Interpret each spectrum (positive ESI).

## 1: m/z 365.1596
TOP, > 50 %: [365.1588 [C19H25O7+ precursor] / 305.1380 [C17H21O5+ loss of C2H4O2] / 287.1275 [C17H19O4+ loss of C2H6O3]]
HIGH, 20–50 %: [347.1487 [C19H23O6+ loss of H2O] / 333.1330 [C18H21O6+ loss of CH4O] / 319.1536 [C18H23O5+ loss of CH2O2] / 315.1224 [C18H19O5+ loss of CH6O2] / 305.1013 [C16H17O6+ loss of C3H8O] / 273.1118 [C16H17O4+ loss of C3H8O3] / 269.1170 [C17H17O3+ loss of C2H8O4] / 259.1326 [C16H19O3+ loss of C3H6O4] / 259.0961 [C15H15O4+ loss of C4H10O3] / 245.1170 [C15H17O3+ loss of C4H8O4] / 241.1221 [C16H17O2+ loss of C3H8O5] / 231.1013 [C14H15O3+ loss of C5H10O4] / 227.1063 [C15H15O2+ loss of C4H10O5] / 213.0907 [C14H13O2+ loss of C5H12O5] / 199.1115 [C14H15O+ loss of C5H10O6]]
Assignment: Likely formula C19H24O7 ([M+H]+, ion C19H25O7+). Estimated probability 0.86. Retention 405 s.

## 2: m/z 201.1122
TOP, > 50 %: [137.0959 [C9H13O+ loss of CH2O2 + H2O] / 119.0853 [C9H11+ loss of CH6O4]]
HIGH, 20–50 %: [201.1121 [C10H17O4+ precursor] / 109.1009 [C8H13+ loss of C2H4O4] / 95.0852 [C7H11+ loss of C3H6O4] / 93.0695 [C7H9+ loss of C3H8O4] / 91.0539 [C7H7+ loss of C3H10O4]]
MID, 5–20 %: [165.0909 [C10H13O2+ loss of 2 H2O] / 147.0802 [C10H11O+ loss of 3 H2O] / 101.0230 / 67.0539 [C5H7+ loss of C5H10O4] / 55.0176 [C3H3O+ loss of C7H14O3]]
LOW, ≤ 5 %: [173.0960 / 155.1065 [C9H15O2+ loss of CH2O2] / 123.0802 [C8H11O+ loss of C2H6O3] / 117.0696 [C9H9+ loss of CH8O4] / 105.0696 [C8H9+ loss of C2H8O4] / 81.0695 [C6H9+ loss of C4H8O4]]
Assignment: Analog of Azelaic acid (O=C(O)CCCCCCCC(=O)O); mass difference +12.0000, +C. Likely C10H16O4, observed as [M+H]+. The formula is firmer than the structure. Retention 406 s.

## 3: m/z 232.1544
TOP, > 50 %: [201.1119 [C10H17O4+ loss of CH5N] / 165.0908 [C10H13O2+ loss of CH9NO2] / 137.0959 [C9H13O+ loss of C2H9NO3] / 119.0854 [C9H11+ loss of C2H11NO4]]
HIGH, 20–50 %: [147.0802 [C10H11O+ loss of CH11NO3]]
MID, 5–20 %: [215.1276 [C11H19O4+ loss of NH3] / 197.1170 [C11H17O3+ loss of H2O + NH3] / 183.1013 [C10H15O3+ loss of CH7NO] / 109.1010 [C8H13+ loss of C3H9NO4] / 101.0231 [C4H5O3+ loss of C7H17NO] / 95.0853 [C7H11+ loss of C4H11NO4] / 93.0696 [C7H9+ loss of C4H13NO4] / 91.0540 [C7H7+ loss of C4H15NO4] / 67.0540 [C5H7+ loss of C6H15NO4]]
LOW, ≤ 5 %: [155.1065 [C9H15O2+ loss of C2H7NO2] / 123.0802 / 55.0177]
Assignment: Composition C11H22NO4+; not identified further. Estimated probability 1.00. Retention 406 s.

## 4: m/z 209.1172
TOP, > 50 %: [209.1169 [C12H17O3+ precursor] / 149.0958 [C10H13O+ loss of C2H4O2] / 135.0802 [C9H11O+ loss of C3H6O2] / 121.1009 [C9H13+ loss of C3H4O3] / 107.0852 [C8H11+ loss of C4H6O3] / 93.0696 [C7H9+ loss of C5H8O3]]
HIGH, 20–50 %: [194.1087 / 181.1008 / 179.0852 / 177.0907 [C11H13O2+ loss of CH4O] / 163.1115 [C11H15O+ loss of CH2O2] / 149.0595 [C9H9O2+ loss of C3H8O] / 135.1165 [C10H15+ loss of C2H2O3] / 131.0853 [C10H11+ loss of C2H6O3] / 121.0645 [C8H9O+ loss of C4H8O2] / 105.0696 [C8H9+ loss of C4H8O3] / 91.0540 [C7H7+ loss of C5H10O3] / 79.0539 [C6H7+ loss of C6H10O3]]
Assignment: Composition C12H17O3+; not identified further. Estimated probability 1.00. Retention 407 s.

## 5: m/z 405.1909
TOP, > 50 %: [405.1903 [C22H29O7+ precursor]]
HIGH, 20–50 %: [387.1802 [C22H27O6+ loss of H2O] / 387.1439 / 373.1653 / 373.1290 / 345.1697 [C20H25O5+ loss of C2H4O2] / 345.1332 [C19H21O6+ loss of C3H8O] / 341.1746 [C21H25O4+ loss of CH2O2 + H2O] / 327.1588 [C20H23O4+ loss of C2H6O3] / 327.1225 [C19H19O5+ loss of C3H10O2] / 313.1436 [C19H21O4+ loss of C3H8O3] / 313.1067 / 299.1277 [C18H19O4+ loss of C4H10O3] / 285.1118 [C17H17O4+ loss of C5H12O3] / 267.1015 / 253.1223 [C17H17O2+ loss of C5H12O5]]
MID, 5–20 %: [359.1853 [C21H27O5+ loss of CH2O2] / 281.1170]
Assignment: Likely formula C22H28O7 ([M+H]+, ion C22H29O7+). Estimated probability 0.89. Retention 408 s.

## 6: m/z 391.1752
TOP, > 50 %: [391.1747 [C21H27O7+ precursor]]
HIGH, 20–50 %: [373.1647 [C21H25O6+ loss of H2O] / 359.1488 [C20H23O6+ loss of CH4O] / 345.1696 [C20H25O5+ loss of CH2O2] / 331.1539 [C19H23O5+ loss of C2H4O2] / 331.1172 [C18H19O6+ loss of C3H8O] / 313.1432 [C19H21O4+ loss of C2H6O3] / 299.1278 [C18H19O4+ loss of C3H8O3] / 285.1483 [C18H21O3+ loss of C3H6O4] / 285.1120 [C17H17O4+ loss of C4H10O3] / 271.1327 [C17H19O3+ loss of C4H8O4]]
MID, 5–20 %: [327.1591 [C20H23O4+ loss of CH2O2 + H2O] / 317.1383 [C18H21O5+ loss of C3H6O2] / 313.1070 [C18H17O5+ loss of C3H10O2] / 271.0964 [C16H15O4+ loss of C5H12O3] / 253.1222 [C17H17O2+ loss of C4H10O5] / 239.1065 [C16H15O2+ loss of C5H12O5] / 211.1116 [C15H15O+ loss of C6H12O6]]
Assignment: Composition C21H27O7+; not identified further. Estimated probability 1.00. Retention 408 s.

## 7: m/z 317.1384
TOP, > 50 %: [317.1366 [C18H21O5+ precursor] / 257.1159 [C16H17O3+ loss of C2H4O2]]
HIGH, 20–50 %: [299.1628 / 299.1262 [C18H19O4+ loss of H2O] / 285.1108 [C17H17O4+ loss of CH4O] / 271.1316 [C17H19O3+ loss of CH2O2] / 257.1523 / 257.0797 [C15H13O4+ loss of C3H8O] / 243.1002 [C15H15O3+ loss of C3H6O2] / 239.1055 [C16H15O2+ loss of C2H6O3] / 229.1211 [C15H17O2+ loss of C3H4O3] / 215.1056 [C14H15O2+ loss of C4H6O3] / 211.1107 [C15H15O+ loss of C3H6O4] / 201.0901 [C13H13O2+ loss of C5H8O3] / 197.1314 [C15H17+ loss of C3H4O5] / 197.0951 [C14H13O+ loss of C4H8O4] / 183.1159 [C14H15+ loss of C4H6O5] / 169.1003 [C13H13+ loss of C5H8O5]]
Assignment: Composition C18H21O5+; not identified further. Estimated probability 1.00. Retention 408 s.

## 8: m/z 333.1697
TOP, > 50 %: [333.1678 [C19H25O5+ precursor]]
HIGH, 20–50 %: [315.1570 / 315.1208 / 301.1052 / 287.1627 [C18H23O3+ loss of CH2O2] / 287.1261 / 273.1470 [C17H21O3+ loss of C2H4O2] / 273.1106 [C16H17O4+ loss of C3H8O] / 259.1313 [C16H19O3+ loss of C3H6O2] / 255.1364 / 245.1158 [C15H17O3+ loss of C4H8O2] / 241.1210 [C16H17O2+ loss of C3H8O3] / 231.1003 [C14H15O3+ loss of C5H10O2] / 227.1053 [C15H15O2+ loss of C4H10O3] / 213.1261 [C15H17O+ loss of C4H8O4] / 213.0897 [C14H13O2+ loss of C5H12O3] / 199.1106 [C14H15O+ loss of C5H10O4] / 185.0950 [C13H13O+ loss of C6H12O4]]
Assignment: Composition C19H25O5+; not identified further. Estimated probability 1.00. Retention 408 s.

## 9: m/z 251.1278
TOP, > 50 %: [251.1274 [C14H19O4+ precursor] / 191.1064 [C12H15O2+ loss of C2H4O2]]
HIGH, 20–50 %: [223.1114 / 219.1012 [C13H15O3+ loss of CH4O] / 209.1169 [C12H17O3+ loss of C2H2O] / 205.1220 [C13H17O2+ loss of CH2O2] / 193.0856 [C11H13O3+ loss of C3H6O] / 191.0700 [C11H11O3+ loss of C3H8O] / 177.0907 [C11H13O2+ loss of C3H6O2] / 173.0958 [C12H13O+ loss of C2H6O3] / 163.0751 [C10H11O2+ loss of C4H8O2] / 159.0802 [C11H11O+ loss of C3H8O3] / 149.0959 [C10H13O+ loss of C4H6O3] / 149.0595 [C9H9O2+ loss of C5H10O2] / 145.1009 [C11H13+ loss of C3H6O4] / 135.0802 [C9H11O+ loss of C5H8O3] / 131.0853 [C10H11+ loss of C4H8O4] / 125.0231 [C6H5O3+ loss of C8H14O]]
Assignment: Composition C14H19O4+; not identified further. Estimated probability 0.99. Retention 410 s.

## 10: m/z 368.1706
TOP, > 50 %: [262.1071 [C14H16NO4+ loss of C4H10O3]]
HIGH, 20–50 %: [294.1333 [C15H20NO5+ loss of C3H6O2]]
MID, 5–20 %: [368.1704 [C18H26NO7+ precursor] / 336.1443 [C17H22NO6+ loss of CH4O] / 304.1177 [C16H18NO5+ loss of C2H8O2] / 220.0965 [C12H14NO3+ loss of C6H12O4]]
LOW, ≤ 5 %: [351.1800 / 351.1435 / 333.1694 / 139.0386]
Assignment: Composition C18H26NO7+; not identified further. Estimated probability 1.00. Retention 411 s.

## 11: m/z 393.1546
TOP, > 50 %: [377.1591 / 363.1437 [C19H23O7+ loss of CH2O] / 345.1330 [C19H21O6+ loss of CH4O2] / 335.1487 [C18H23O6+ loss of C2H2O2] / 317.1383 [C18H21O5+ loss of C2H4O3] / 303.1224 [C17H19O5+ loss of C3H6O3] / 299.1278 [C18H19O4+ loss of C2H6O4] / 289.1431 [C17H21O4+ loss of C3H4O4] / 285.1119 [C17H17O4+ loss of C3H8O4] / 275.1274 [C16H19O4+ loss of C4H6O4] / 271.1325 [C17H19O3+ loss of C3H6O5] / 257.1170 [C16H17O3+ loss of C4H8O5] / 243.1013 [C15H15O3+ loss of C5H10O5] / 229.1221 [C15H17O2+ loss of C5H8O6] / 215.1064 [C14H15O2+ loss of C6H10O6]]
HIGH, 20–50 %: [261.1121 [C15H17O4+ loss of C5H8O4] / 241.1221 [C16H17O2+ loss of C4H8O6] / 201.0908 [C13H13O2+ loss of C7H12O6]]
Assignment: Composition C20H25O8+; not identified further. Estimated probability 0.99. Retention 411 s.

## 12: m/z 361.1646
TOP, > 50 %: [361.1639 [C20H25O6+ precursor]]
HIGH, 20–50 %: [343.1536 [C20H23O5+ loss of H2O] / 315.1587 [C19H23O4+ loss of CH2O2] / 301.1433 [C18H21O4+ loss of C2H4O2] / 301.1068 [C17H17O5+ loss of C3H8O] / 283.1328 [C18H19O3+ loss of C2H6O3] / 255.1377 [C17H19O2+ loss of C3H6O4] / 241.1219 [C16H17O2+ loss of C4H8O4] / 227.1064 [C15H15O2+ loss of C5H10O4]]
MID, 5–20 %: [329.1384 [C19H21O5+ loss of CH4O] / 287.1273 [C17H19O4+ loss of C3H6O2] / 273.1118 [C16H17O4+ loss of C4H8O2] / 269.1534 [C18H21O2+ loss of C2H4O4] / 269.1170 [C17H17O3+ loss of C3H8O3] / 255.1012 [C16H15O3+ loss of C4H10O3] / 241.0855 [C15H13O3+ loss of C5H12O3] / 213.1271 [C15H17O+ loss of C5H8O5] / 213.0908 [C14H13O2+ loss of C6H12O4]]
Assignment: Composition C20H25O6+; not identified further. May be an in-source fragment. Estimated probability 1.00. Retention 411 s.

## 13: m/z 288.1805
TOP, > 50 %: [239.1275 [C13H19O4+ loss of CH7NO]]
HIGH, 20–50 %: [221.1170 [C13H17O3+ loss of CH9NO2] / 203.1064 [C13H15O2+ loss of CH11NO3] / 193.1221 [C12H17O2+ loss of C2H9NO3] / 175.1116 [C12H15O+ loss of C2H11NO4] / 121.1010 [C9H13+ loss of C5H13NO5]]
MID, 5–20 %: [211.1327 [C12H19O3+ loss of C2H7NO2] / 185.0959 [C13H13O+ loss of CH13NO4] / 179.1065 [C11H15O2+ loss of C3H11NO3] / 167.0702 / 157.1010 [C12H13+ loss of C2H13NO5] / 137.0596 [C8H9O2+ loss of C6H17NO3] / 133.1011 [C10H13+ loss of C4H13NO5] / 123.0803 [C8H11O+ loss of C6H15NO4] / 111.0439 [C6H7O2+ loss of C8H19NO3] / 109.0647 [C7H9O+ loss of C7H17NO4] / 107.0490 [C7H7O+ loss of C7H19NO4] / 101.0232 [C4H5O3+ loss of C10H21NO2]]
Assignment: Composition C14H26NO5+; not identified further. Estimated probability 1.00. Retention 412 s.

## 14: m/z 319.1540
TOP, > 50 %: [319.1520 [C18H23O5+ precursor] / 259.1315 [C16H19O3+ loss of C2H4O2]]
HIGH, 20–50 %: [301.1417 / 287.1265 [C17H19O4+ loss of CH4O] / 273.1471 [C17H21O3+ loss of CH2O2] / 259.0952 [C15H15O4+ loss of C3H8O] / 245.1159 [C15H17O3+ loss of C3H6O2] / 241.1210 [C16H17O2+ loss of C2H6O3] / 241.0846 [C15H13O3+ loss of C3H10O2] / 231.1368 [C15H19O2+ loss of C3H4O3] / 231.1003 [C14H15O3+ loss of C4H8O2] / 227.1055 [C15H15O2+ loss of C3H8O3] / 213.1262 [C15H17O+ loss of C3H6O4] / 213.0898 [C14H13O2+ loss of C4H10O3] / 199.1107 [C14H15O+ loss of C4H8O4] / 185.0950 [C13H13O+ loss of C5H10O4] / 171.1158 [C13H15+ loss of C5H8O5] / 157.1004 [C12H13+ loss of C6H10O5]]
Assignment: Composition C18H23O5+; not identified further. Estimated probability 0.99. Retention 412 s.

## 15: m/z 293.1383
TOP, > 50 %: [293.1371 [C16H21O5+ precursor] / 233.1171 [C14H17O3+ loss of C2H4O2]]
HIGH, 20–50 %: [261.1120 [C15H17O4+ loss of CH4O] / 247.1327 [C15H19O3+ loss of CH2O2] / 233.0807 [C13H13O4+ loss of C3H8O] / 219.1013 [C13H15O3+ loss of C3H6O2] / 215.1065 [C14H15O2+ loss of C2H6O3] / 201.0908 [C13H13O2+ loss of C3H8O3] / 191.1064 [C12H15O2+ loss of C4H6O3] / 187.1115 [C13H15O+ loss of C3H6O4] / 173.0959 [C12H13O+ loss of C4H8O4] / 163.0751 [C10H11O2+ loss of C6H10O3] / 159.1167 [C12H15+ loss of C4H6O5] / 159.0802 [C11H11O+ loss of C5H10O4] / 145.1009 [C11H13+ loss of C5H8O5]]
MID, 5–20 %: [275.1277 [C16H19O4+ loss of H2O] / 205.1221 [C13H17O2+ loss of C3H4O3] / 187.0751 [C12H11O2+ loss of C4H10O3]]
Assignment: Composition C16H21O5+; not identified further. Estimated probability 1.00. Retention 412 s.

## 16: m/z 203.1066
TOP, > 50 %: [203.1063 [C13H15O2+ precursor]]
HIGH, 20–50 %: [175.1114 [C12H15O+ loss of CO] / 161.0959 [C11H13O+ loss of C2H2O] / 157.1009 [C12H13+ loss of CH2O2] / 143.0853 [C11H11+ loss of C2H4O2] / 129.0697 [C10H9+ loss of C3H6O2] / 119.0853 [C9H11+ loss of C4H4O2]]
MID, 5–20 %: [185.0958 [C13H13O+ loss of H2O] / 175.0750 [C11H11O2+ loss of C2H4] / 157.0646 [C11H9O+ loss of C2H6O] / 147.1165 [C11H15+ loss of C2O2] / 147.0802 [C10H11O+ loss of C3H4O] / 142.0775 [C11H10+•] / 133.1010 [C10H13+ loss of C3H2O2] / 131.0853 [C10H11+ loss of C3H4O2] / 128.0618 [C10H8+•] / 105.0697 [C8H9+ loss of C5H6O2] / 91.0540 [C7H7+ loss of C6H8O2]]
Assignment: Composition C13H15O2+; not identified further. Estimated probability 1.00. Retention 412 s.

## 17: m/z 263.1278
TOP, > 50 %: [263.1275 [C15H19O4+ precursor] / 203.1064 [C13H15O2+ loss of C2H4O2] / 203.0701 [C12H11O3+ loss of C3H8O] / 189.0908 [C12H13O2+ loss of C3H6O2]]
HIGH, 20–50 %: [231.1013 [C14H15O3+ loss of CH4O] / 221.1534 / 217.1220 [C14H17O2+ loss of CH2O2] / 175.1115 [C12H15O+ loss of C3H4O3] / 175.0751 [C11H11O2+ loss of C4H8O2] / 161.0959 [C11H13O+ loss of C4H6O3] / 157.1009 [C12H13+ loss of C3H6O4] / 147.0802 [C10H11O+ loss of C5H8O3] / 145.1009 [C11H13+ loss of C4H6O4] / 143.0853 [C11H11+ loss of C4H8O4] / 133.1009 [C10H13+ loss of C5H6O4] / 119.0852 [C9H11+ loss of C6H8O4] / 105.0696 [C8H9+ loss of C7H10O4] / 95.0488 [C6H7O+ loss of C9H12O3]]
Assignment: Composition C15H19O4+; not identified further. Estimated probability 1.00. Retention 413 s.

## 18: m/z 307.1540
TOP, > 50 %: [307.1533 [C17H23O5+ precursor]]
HIGH, 20–50 %: [289.1431 [C17H21O4+ loss of H2O] / 275.1275 [C16H19O4+ loss of CH4O] / 247.1325 [C15H19O3+ loss of C2H4O2] / 247.0961 [C14H15O4+ loss of C3H8O] / 233.1168 [C14H17O3+ loss of C3H6O2] / 229.1219 [C15H17O2+ loss of C2H6O3] / 229.0855 [C14H13O3+ loss of C3H10O2] / 219.1012 [C13H15O3+ loss of C4H8O2] / 215.1063 [C14H15O2+ loss of C3H8O3] / 215.0699 / 201.1270 [C14H17O+ loss of C3H6O4] / 201.0907 [C13H13O2+ loss of C4H10O3] / 187.1113 [C13H15O+ loss of C4H8O4] / 187.0750 [C12H11O2+ loss of C5H12O3] / 173.0957 [C12H13O+ loss of C5H10O4] / 159.1165 [C12H15+ loss of C5H8O5] / 159.0801 [C11H11O+ loss of C6H12O4]]
Assignment: Composition C17H23O5+; not identified further. Estimated probability 1.00. Retention 414 s.

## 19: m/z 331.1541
TOP, > 50 %: [331.1525 [C19H23O5+ precursor]]
HIGH, 20–50 %: [313.1421 [C19H21O4+ loss of H2O] / 299.1270 [C18H19O4+ loss of CH4O] / 285.1473 [C18H21O3+ loss of CH2O2] / 271.1318 [C17H19O3+ loss of C2H4O2] / 271.0953 [C16H15O4+ loss of C3H8O] / 257.1161 [C16H17O3+ loss of C3H6O2] / 243.1369 [C16H19O2+ loss of C3H4O3] / 225.1263 [C16H17O+ loss of C3H6O4] / 211.1108 [C15H15O+ loss of C4H8O4]]
MID, 5–20 %: [285.1110 [C17H17O4+ loss of C2H6O] / 257.1525 [C17H21O2+ loss of C2H2O3] / 253.1212 [C17H17O2+ loss of C2H6O3] / 243.1006 [C15H15O3+ loss of C4H8O2] / 239.1056 [C16H15O2+ loss of C3H8O3] / 225.0901 [C15H13O2+ loss of C4H10O3] / 197.0951 [C14H13O+ loss of C5H10O4] / 157.1006 [C12H13+ loss of C7H10O5]]
Assignment: Composition C19H23O5+; not identified further. May be an in-source fragment. Estimated probability 1.00. Retention 414 s.

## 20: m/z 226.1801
TOP, > 50 %: [226.1800 [C13H24NO2+ precursor] / 180.1745 [C12H22N+ loss of CH2O2] / 83.0854 [C6H11+ loss of C7H13NO2] / 81.0698 [C6H9+ loss of C7H15NO2]]
HIGH, 20–50 %: [163.1481 [C12H19+ loss of CH5NO2] / 121.1011 [C9H13+ loss of C4H11NO2] / 107.0855 [C8H11+ loss of C5H13NO2] / 97.1010 [C7H13+ loss of C6H11NO2] / 95.0854 [C7H11+ loss of C6H13NO2] / 93.0698 [C7H9+ loss of C6H15NO2] / 69.0698 [C5H9+ loss of C8H15NO2] / 67.0542 [C5H7+ loss of C8H17NO2] / 57.0699 [C4H9+ loss of C9H15NO2] / 55.0542 [C4H7+ loss of C9H17NO2]]
MID, 5–20 %: [198.1852 / 181.1586 [C12H21O+ loss of CH3NO] / 124.1120 [C8H14N+ loss of C5H10O2] / 97.0647 [C6H9O+ loss of C7H15NO]]
Assignment: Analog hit: FA 13:1;O2 | [M+H-H2O]+ | delta -0.9840 | +HN -O. Ion formula C13H24NO2+. Reads as O replaced by NH (such as acid to amide). The scaffold is a hypothesis. Retention 415 s.

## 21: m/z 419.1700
TOP, > 50 %: [419.1689 [C22H27O8+ precursor]]
HIGH, 20–50 %: [401.1596 [C22H25O7+ loss of H2O] / 387.1438 [C21H23O7+ loss of CH4O] / 359.1489 [C20H23O6+ loss of C2H4O2] / 341.1380 [C20H21O5+ loss of C2H6O3]]
MID, 5–20 %: [401.1959 / 373.1647 [C21H25O6+ loss of CH2O2] / 369.1331 [C21H21O6+ loss of CH6O2] / 345.1332 [C19H21O6+ loss of C3H6O2] / 341.1748 [C21H25O4+ loss of CH2O4] / 327.1585 [C20H23O4+ loss of C2H4O4] / 327.1226 [C19H19O5+ loss of C3H8O3] / 313.1431 [C19H21O4+ loss of C3H6O4] / 299.1277 [C18H19O4+ loss of C4H8O4] / 295.1326 [C19H19O3+ loss of C3H8O5] / 281.1169 [C18H17O3+ loss of C4H10O5] / 253.1219 [C17H17O2+ loss of C5H10O6] / 239.1065 [C16H15O2+ loss of C6H12O6]]
Assignment: Ion formula probably C22H27O8+. Estimated probability 0.88. Retention 415 s.

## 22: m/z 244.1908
TOP, > 50 %: [226.1798 [C13H24NO2+ loss of H2O]]
HIGH, 20–50 %: [180.1744 [C12H22N+ loss of CH2O2 + H2O]]
MID, 5–20 %: [198.1850 [C12H24NO+ loss of CH2O2] / 181.1584 [C12H21O+ loss of CH5NO2] / 173.1322 [C13H17+ loss of H9NO3] / 163.1479 [C12H19+ loss of CH7NO3] / 121.1009 [C9H13+ loss of C4H13NO3] / 107.0853 [C8H11+ loss of C5H15NO3] / 97.1009 [C7H13+ loss of C6H13NO3] / 95.0853 [C7H11+ loss of C6H15NO3] / 93.0697 [C7H9+ loss of C6H17NO3] / 83.0853 [C6H11+ loss of C7H15NO3] / 81.0697 [C6H9+ loss of C7H17NO3] / 69.0697 [C5H9+ loss of C8H17NO3] / 67.0541 [C5H7+ loss of C8H19NO3] / 57.0698 [C4H9+ loss of C9H17NO3] / 55.0542 [C4H7+ loss of C9H19NO3]]
LOW, ≤ 5 %: [97.0645 [C6H9O+ loss of C7H17NO2]]
Assignment: Likely formula C13H25NO3 ([M+H]+, ion C13H26NO3+). Estimated probability 0.98. Retention 416 s.
Possible structures for C13H25NO3 [M+H]+ (probability): 21% 13-amino-13-oxotridecanoic acid, NC(=O)CCCCCCCCCCCC(=O)O (in silico); 79% not listed

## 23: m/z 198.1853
TOP, > 50 %: [198.1850 [C12H24NO+ precursor] / 163.1480 [C12H19+ loss of H2O + NH3] / 97.1010 [C7H13+ loss of C5H11NO] / 83.0853 [C6H11+ loss of C6H13NO] / 69.0697 [C5H9+ loss of C7H15NO] / 55.0542 [C4H7+ loss of C8H17NO]]
HIGH, 20–50 %: [181.1585 [C12H21O+ loss of NH3] / 114.0912 [C6H12NO+ loss of C6H12] / 111.0803 [C7H11O+ loss of C5H13N] / 107.0854 [C8H11+ loss of C4H13NO] / 100.0755 [C5H10NO+ loss of C7H14] / 97.0646 [C6H9O+ loss of C6H15N] / 95.0854 [C7H11+ loss of C5H13NO] / 93.0697 [C7H9+ loss of C5H15NO] / 81.0697 [C6H9+ loss of C6H15NO] / 57.0698 [C4H9+ loss of C8H15NO]]
MID, 5–20 %: [121.1010 [C9H13+ loss of C3H11NO] / 71.0854 [C5H11+ loss of C7H13NO]]
Assignment: Composition C12H24NO+; not identified further. Estimated probability 1.00. Retention 417 s.

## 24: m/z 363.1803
TOP, > 50 %: [363.1800 [C20H27O6+ precursor] / 345.1695 [C20H25O5+ loss of H2O]]
HIGH, 20–50 %: [345.1330 / 331.1541 [C19H23O5+ loss of CH4O] / 331.1176 / 317.1745 [C19H25O4+ loss of CH2O2] / 317.1382 [C18H21O5+ loss of C2H6O] / 303.1588 [C18H23O4+ loss of C2H4O2] / 303.1225 [C17H19O5+ loss of C3H8O] / 285.1484 [C18H21O3+ loss of C2H6O3] / 285.1121 [C17H17O4+ loss of C3H10O2] / 271.1327 [C17H19O3+ loss of C3H8O3] / 271.0964 / 257.1170 [C16H17O3+ loss of C4H10O3] / 243.1379 [C16H19O2+ loss of C4H8O4] / 243.1013 [C15H15O3+ loss of C5H12O3] / 229.1220 [C15H17O2+ loss of C5H10O4] / 215.1066 [C14H15O2+ loss of C6H12O4]]
Assignment: Composition C20H27O6+; not identified further. Estimated probability 1.00. Retention 417 s.

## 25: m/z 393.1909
TOP, > 50 %: [393.1902 [C21H29O7+ precursor]]
HIGH, 20–50 %: [375.1797 [C21H27O6+ loss of H2O] / 361.1646 [C20H25O6+ loss of CH4O] / 361.1281 / 343.1538 [C20H23O5+ loss of CH6O2] / 333.1696 [C19H25O5+ loss of C2H4O2] / 333.1329 [C18H21O6+ loss of C3H8O] / 315.1589 [C19H23O4+ loss of C2H6O3] / 315.1225 [C18H19O5+ loss of C3H10O2] / 301.1431 [C18H21O4+ loss of C3H8O3] / 301.1067 / 287.1276 [C17H19O4+ loss of C4H10O3] / 273.1482 [C17H21O3+ loss of C4H8O4] / 273.1119 [C16H17O4+ loss of C5H12O3] / 255.1011 / 241.1220 [C16H17O2+ loss of C5H12O5] / 231.1015 [C14H15O3+ loss of C7H14O4] / 227.1064 [C15H15O2+ loss of C6H14O5]]
Assignment: Likely formula C21H28O7 ([M+H]+, ion C21H29O7+). Estimated probability 0.76. Retention 421 s.

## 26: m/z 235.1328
TOP, > 50 %: [235.1328 [C14H19O3+ precursor] / 163.0752 [C10H11O2+ loss of C4H8O]]
HIGH, 20–50 %: [217.1222 [C14H17O2+ loss of H2O] / 177.0909 [C11H13O2+ loss of C3H6O] / 175.1116 [C12H15O+ loss of C2H4O2] / 175.0752 [C11H11O2+ loss of C3H8O] / 161.0960 [C11H13O+ loss of C3H6O2] / 147.0803 [C10H11O+ loss of C4H8O2] / 133.1010 [C10H13+ loss of C4H6O3] / 119.0853 [C9H11+ loss of C5H8O3] / 105.0697 [C8H9+ loss of C6H10O3]]
MID, 5–20 %: [189.1272 [C13H17O+ loss of CH2O2] / 161.0596 [C10H9O2+ loss of C4H10O] / 151.0752 [C9H11O2+ loss of C5H8O] / 147.1166 [C11H15+ loss of C3H4O3] / 135.0803 [C9H11O+ loss of C5H8O2] / 133.0646 [C9H9O+ loss of C5H10O2] / 91.0540 [C7H7+ loss of C7H12O3]]
Assignment: Composition C14H19O3+; not identified further. Estimated probability 1.00. Retention 421 s.

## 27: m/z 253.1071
TOP, > 50 %: [225.1119 [C12H17O4+ loss of CO] / 193.0858 [C11H13O3+ loss of C2H4O2] / 179.0700 [C10H11O3+ loss of C3H6O2] / 165.0908 [C10H13O2+ loss of C3H4O3] / 151.0752 [C9H11O2+ loss of C4H6O3] / 147.0803 [C10H11O+ loss of C3H6O4] / 119.0853 [C9H11+ loss of C4H6O5] / 105.0697 [C8H9+ loss of C5H8O5]]
HIGH, 20–50 %: [253.1066 [C13H17O5+ precursor] / 221.0806 [C12H13O4+ loss of CH4O] / 193.1222 / 175.0752 [C11H11O2+ loss of C2H6O3] / 149.0959 [C10H13O+ loss of C3H4O4] / 135.0803 [C9H11O+ loss of C4H6O4] / 133.0646 [C9H9O+ loss of C4H8O4] / 123.0802 [C8H11O+ loss of C5H6O4] / 109.0646 [C7H9O+ loss of C6H8O4] / 107.0853 [C8H11+ loss of C5H6O5]]
Assignment: Composition C13H17O5+; not identified further. Estimated probability 1.00. Retention 422 s.

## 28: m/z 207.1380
TOP, > 50 %: [207.1377 [C13H19O2+ precursor] / 161.1323 [C12H17+ loss of CH2O2] / 123.0803 [C8H11O+ loss of C5H8O] / 119.0854 [C9H11+ loss of C4H8O2]]
HIGH, 20–50 %: [189.1272 [C13H17O+ loss of H2O] / 147.1167 [C11H15+ loss of C2H4O2] / 147.0803 [C10H11O+ loss of C3H8O] / 133.1011 [C10H13+ loss of C3H6O2] / 105.0698 [C8H9+ loss of C5H10O2] / 95.0854 [C7H11+ loss of C6H8O2] / 91.0541 [C7H7+ loss of C6H12O2] / 81.0697 [C6H9+ loss of C7H10O2]]
MID, 5–20 %: [109.0647 [C7H9O+ loss of C6H10O] / 107.0854 [C8H11+ loss of C5H8O2] / 97.0646 [C6H9O+ loss of C7H10O] / 93.0698 [C7H9+ loss of C6H10O2] / 79.0541 [C6H7+ loss of C7H12O2] / 67.0541 [C5H7+ loss of C8H12O2]]
Assignment: Composition C13H19O2+; not identified further. Estimated probability 1.00. Retention 422 s.

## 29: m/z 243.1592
TOP, > 50 %: [207.1377 [C13H19O2+ loss of 2 H2O] / 179.1064 [C11H15O2+ loss of C2H8O2] / 133.1010 [C10H13+ loss of C3H10O4]]
HIGH, 20–50 %: [197.1322 / 183.1167 / 183.0801 / 169.1010 / 161.1323 [C12H17+ loss of CH6O4] / 161.0959 [C11H13O+ loss of C2H10O3] / 155.0854 [C12H11+ loss of CH12O4] / 151.1116 [C10H15O+ loss of C3H8O3] / 143.0854 [C11H11+ loss of C2H12O4] / 119.0854 [C9H11+ loss of C4H12O4] / 105.0697 [C8H9+ loss of C5H14O4] / 91.0541 [C7H7+ loss of C6H16O4]]
MID, 5–20 %: [215.1064 / 197.0958 / 123.0802 [C8H11O+ loss of C5H12O3]]
Assignment: Likely formula C13H22O4 ([M+H]+, ion C13H23O4+). Estimated probability 0.87. Retention 423 s.

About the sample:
Mass spectrometer: Orbitrap Fusion Lumos
Study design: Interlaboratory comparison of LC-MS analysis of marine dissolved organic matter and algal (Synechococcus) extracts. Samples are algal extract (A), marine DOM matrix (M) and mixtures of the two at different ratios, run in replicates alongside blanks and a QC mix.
Preparation in this study: Solid-phase extracted (PPL) marine DOM and algal extracts, reversed-phase LC-MS/MS in positive mode on Orbitrap Fusion Lumos.
Sample metadata: method: positive mode, MS2, Orbitrap Fusion Lumos; material: marine dissolved organic matter
Dataset: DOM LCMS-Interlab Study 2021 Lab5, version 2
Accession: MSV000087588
